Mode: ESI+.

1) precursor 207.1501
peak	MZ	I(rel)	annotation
1	91.054	15	C7H7+ (loss of C5H12N2O)
2	120.081	3
3	190.124	90	C12H16NO+ (loss of NH3)
4	191.126	10
5	207.151	100	precursor
Assignment: C12H19N2O+; most likely C12H18N2O as [M+H]+. No structure assigned. Class: Benzene and substituted derivatives. (p = 0.99). RT 2.6 min.
Possible structures for C12H18N2O [M+H]+ (probability): N-(4-aminobutyl)-2-phenylacetamide, NCCCCNC(=O)Cc1ccccc1 (in silico) 0.23 | none of these 0.77

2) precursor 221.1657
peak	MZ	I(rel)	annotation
1	86.096	41	C5H12N+ (loss of C8H9NO)
2	87.100	2
3	91.054	23	C7H7+ (loss of C6H14N2O)
4	103.122	3
5	120.081	2	C8H10N+ (loss of C5H11NO)
6	136.077	2	C8H10NO+ (loss of C5H11N)
7	148.076	2	C9H10NO+ (loss of C4H11N)
8	204.140	24	C13H18NO+ (loss of NH3)
9	205.142	4
10	221.166	100	precursor
Assignment: C13H21N2O+; most likely C13H20N2O as [M+H]+. No structure assigned. (p = 0.99). RT 2.7 min.
Possible structures for C13H20N2O [M+H]+ (probability): N-(5-aminopentyl)-2-phenylacetamide, NCCCCCNC(=O)Cc1ccccc1 (in silico) 0.23 | none of these 0.77

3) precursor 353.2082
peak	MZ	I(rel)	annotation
1	86.097	6	C5H12N+
2	91.054	12	C7H7+
3	164.107	15	C10H14NO+ (loss of C8H15NO4)
4	188.109	8
5	190.123	12	C12H16NO+ (loss of C6H13NO4)
6	207.151	9
7	299.177	100	C18H23N2O2+ (loss of 3 H2O)
8	300.180	11
9	335.199	8	C18H27N2O4+ (loss of H2O)
10	353.209	15	precursor
Assignment: Ion formula probably C18H29N2O5+. (p = 0.61). RT 2.7 min.

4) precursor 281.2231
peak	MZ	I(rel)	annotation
1	93.069	8	C7H9+ (loss of C9H20N2O2)
2	107.049	31	C7H7O+ (loss of C9H22N2O)
3	107.084	8
4	111.067	13
5	112.075	20	C6H10NO+ (loss of C10H19NO)
6	165.139	10	C10H17N2+ (loss of C6H12O2)
7	235.217	14	C15H27N2+ (loss of CH2O2)
8	263.214	45	C16H27N2O+ (loss of H2O)
9	264.218	9
10	281.223	100	precursor
Assignment: Ion formula C16H29N2O2+; adduct and structure open. (p = 0.92). RT 3.2 min.

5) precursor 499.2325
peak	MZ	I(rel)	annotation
1	119.085	6
2	125.099	5
3	141.085	6
4	163.071	5
5	261.111	100	C13H18NaO4+
6	262.116	9
7	263.122	6
8	479.298	5
9	480.292	7
10	497.238	14
Assignment: Ion formula C26H36NaO8+; adduct and structure open. (p = 0.92). RT 3.5 min.

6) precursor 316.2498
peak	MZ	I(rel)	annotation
1	85.028	57	C4H5O2+
2	99.083	2
3	105.032	2
4	144.100	3
5	149.060	21	C9H9O2+ (loss of C8H25NO2)
6	155.144	4	C10H19O+ (loss of C7H15NO3)
7	257.175	12	C14H25O4+ (loss of C3H9N)
8	316.250	100	precursor
Assignment: Ion formula C17H34NO4+; adduct and structure open. Class: Fatty Acyls. (p = 1.00). RT 3.6 min.

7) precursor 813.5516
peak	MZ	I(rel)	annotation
1	225.163	16
2	245.155	16	C16H21O2+
3	317.226	13	C24H29+
4	335.239	39	C24H31O+
5	353.250	100	C24H33O2+
6	354.253	26
7	371.258	57	C24H35O3+
8	389.270	84	C24H37O4+
9	390.274	21
10	407.283	26
Assignment: Ion formula C48H77O10+; adduct and structure open. Class: Steroids and steroid derivatives. (p = 1.00). RT 3.7 min.

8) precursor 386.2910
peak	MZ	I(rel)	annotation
1	81.070	4	C6H9+
2	83.086	4	C6H11+
3	85.028	3	C4H5O2+
4	95.086	13	C7H11+
5	109.101	8	C8H13+
6	144.102	3	C7H14NO2+
7	165.164	5	C12H21+
8	183.176	11	C12H23O+
9	327.219	4	C18H31O5+ (loss of C3H9N)
10	386.292	100	precursor
Assignment: C21H40NO5+; most likely C21H39NO5 as [M+H]+. No structure assigned. (p = 0.84). RT 4.0 min.

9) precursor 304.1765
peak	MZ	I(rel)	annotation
1	99.044	12	C5H7O2+
2	103.054	9	C8H7+
3	113.059	100	C6H9O2+ (loss of C8H17NO4)
4	129.096	10
5	143.073	16
6	164.150	10
7	190.068	11
8	190.169	10
9	237.102	10
10	245.145	10
Assignment: Ion formula C14H26NO6+; adduct and structure open. (p = 0.91). RT 4.0 min.
Possible structures for C14H22O6 [M+NH4]+ (probability): C=C(C)C(=O)OCCOCCOCCOC(=O)C(=C)C 0.39 | none of these 0.61

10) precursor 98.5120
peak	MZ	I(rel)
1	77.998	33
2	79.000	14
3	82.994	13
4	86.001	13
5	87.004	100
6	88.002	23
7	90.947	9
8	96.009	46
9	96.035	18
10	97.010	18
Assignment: No confident match or formula. RT 4.4 min.

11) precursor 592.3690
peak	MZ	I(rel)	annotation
1	83.086	24	C6H11+
2	125.097	47	C8H13O+
3	227.130	57	C15H17NO+•
4	245.138	48
5	369.230	40
6	387.240	100	C20H35O7+
7	388.242	30
8	415.234	45	C21H35O8+ (loss of C8H19NO3)
9	539.329	28
10	557.333	90	C29H49O10+ (loss of H2O + NH3)
Assignment: Ion formula C29H54NO11+; adduct and structure open. (p = 1.00). RT 4.4 min.

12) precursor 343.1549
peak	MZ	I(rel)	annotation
1	105.034	61	C7H5O+
2	106.037	4
3	163.076	100	C10H11O2+ (loss of C10H12O3)
4	164.080	11
Assignment: Ion formula C20H23O5+; adduct and structure open. Class: Benzene and substituted derivatives. (p = 1.00). RT 5.3 min.

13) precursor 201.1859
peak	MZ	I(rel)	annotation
1	83.085	15	C6H11+ (loss of C6H14O2)
2	85.099	9
3	89.059	51
4	97.102	13	C7H13+ (loss of C5H12O2)
5	97.988	8
6	103.076	57	C5H11O2+ (loss of C7H14)
7	115.074	8
8	117.089	9
9	145.124	9	C8H17O2+ (loss of C4H8)
10	201.187	100	precursor
Assignment: Ion formula C12H25O2+; adduct and structure open. (p = 0.99). RT 5.7 min.
Possible structures for C12H24O2 [M+H]+ (probability): Dodecanoic acid, CCCCCCCCCCCC(=O)O 0.26 | Decyl acetate, CCCCCCCCCCOC(C)=O 0.08 | none of these 0.66

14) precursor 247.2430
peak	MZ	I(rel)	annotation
1	79.053	12
2	81.070	18	C6H9+ (loss of C12H22)
3	93.070	20	C7H9+ (loss of C11H22)
4	95.085	12	C7H11+ (loss of C11H20)
5	107.086	15	C8H11+ (loss of C10H20)
6	121.101	36	C9H13+ (loss of C9H18)
7	135.118	18	C10H15+ (loss of C8H16)
8	149.132	11	C11H17+ (loss of C7H14)
9	163.148	11	C12H19+ (loss of C6H12)
10	247.244	100	precursor
Assignment: Ion formula C18H31+; adduct and structure open. (p = 1.00). RT 5.9 min.

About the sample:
Organism: Homo sapiens
Instrument: maXis
Clinical group: rotavirus vaccine responder
Recent antibiotic use: <1 week
Extract: ethanol extraction
Material: stool
Dataset: CMI - UVA Fecal Metabolomics 10.11.2018
